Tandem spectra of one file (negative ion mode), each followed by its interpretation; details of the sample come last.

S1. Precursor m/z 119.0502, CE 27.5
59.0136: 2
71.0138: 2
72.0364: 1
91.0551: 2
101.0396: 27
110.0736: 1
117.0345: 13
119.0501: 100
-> C8H7O-; most likely C8H8O as [M-H]-. No structure assigned. (p = 0.99).
Candidates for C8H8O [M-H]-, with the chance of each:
  Phenylacetaldehyde, O=CCc1ccccc1, p=38%
  Acetophenone, CC(=O)c1ccccc1, p=10%
  cyclooctatetraenol, OC1=CC=CC=CC=C1, p=7%
  something else, p=45%
Assigned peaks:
  119.0501 = C8H7O- precursor
  101.0396 = C8H5-
  91.0551 = C7H7-

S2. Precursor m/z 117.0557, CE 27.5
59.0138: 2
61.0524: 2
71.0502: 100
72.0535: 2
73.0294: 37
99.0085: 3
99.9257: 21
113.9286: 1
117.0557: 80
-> Ion formula C5H9O3-; adduct and structure open. Likely class: Fatty Acyls. (p = 1.00).
Assigned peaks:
  117.0557 = C5H9O3- precursor
  73.0294 = C3H5O2-
  71.0502 = C4H7O-

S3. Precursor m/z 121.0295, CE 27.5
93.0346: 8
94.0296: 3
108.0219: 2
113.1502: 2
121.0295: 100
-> C7H5O2-; most likely C7H6O2 as [M-H]-. No structure assigned. (p = 0.99).
Candidates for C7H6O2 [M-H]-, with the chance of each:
  2-Hydroxybenzaldehyde, O=Cc1ccccc1O, p=30%
  3-Hydroxybenzaldehyde, O=Cc1cccc(O)c1, p=7%
  something else, p=63%
Assigned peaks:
  121.0295 = C7H5O2- precursor
  108.0219 = C6H4O2-•
  93.0346 = C6H5O-

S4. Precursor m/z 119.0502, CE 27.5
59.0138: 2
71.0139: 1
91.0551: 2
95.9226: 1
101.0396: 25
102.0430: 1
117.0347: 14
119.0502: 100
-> C8H7O-; most likely C8H8O as [M-H]-. No structure assigned. (p = 0.99).
Candidates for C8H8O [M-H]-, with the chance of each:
  Phenylacetaldehyde, O=CCc1ccccc1, p=38%
  Acetophenone, CC(=O)c1ccccc1, p=10%
  cyclooctatetraenol, OC1=CC=CC=CC=C1, p=7%
  something else, p=45%
Assigned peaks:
  119.0502 = C8H7O- precursor
  101.0396 = C8H5-
  91.0551 = C7H7-

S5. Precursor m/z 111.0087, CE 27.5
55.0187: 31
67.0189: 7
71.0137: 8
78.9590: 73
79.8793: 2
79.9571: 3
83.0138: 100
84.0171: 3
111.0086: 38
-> C5H3O3-; most likely C5H4O3 as [M-H]-. No structure assigned. (p = 1.00).
Candidates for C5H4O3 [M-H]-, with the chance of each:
  3-hydroxy-2H-pyran-2-one, O=c1occcc1O, p=30%
  5-hydroxyfuran-2-carbaldehyde, O=Cc1ccc(O)o1, p=11%
  3-hydroxyfuran-2-carbaldehyde, O=Cc1occc1O, p=6%
  5-hydroxypyran-2-one, O=c1ccc(O)co1, p=5%
  5-hydroxycyclopent-3-ene-1,2-dione, O=C1C=CC(O)C1=O (in silico), p=3%
  something else, p=45%
Assigned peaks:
  111.0086 = C5H3O3- precursor
  83.0138 = C4H3O2-
  67.0189 = C4H3O-
  55.0187 = C3H3O-

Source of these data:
Organism listed for the study: Salix chienii
Mass spectrometer: Q Exactive
Dataset: Reference metabolome of Salix chienii, several tissues, redundant spectra removed
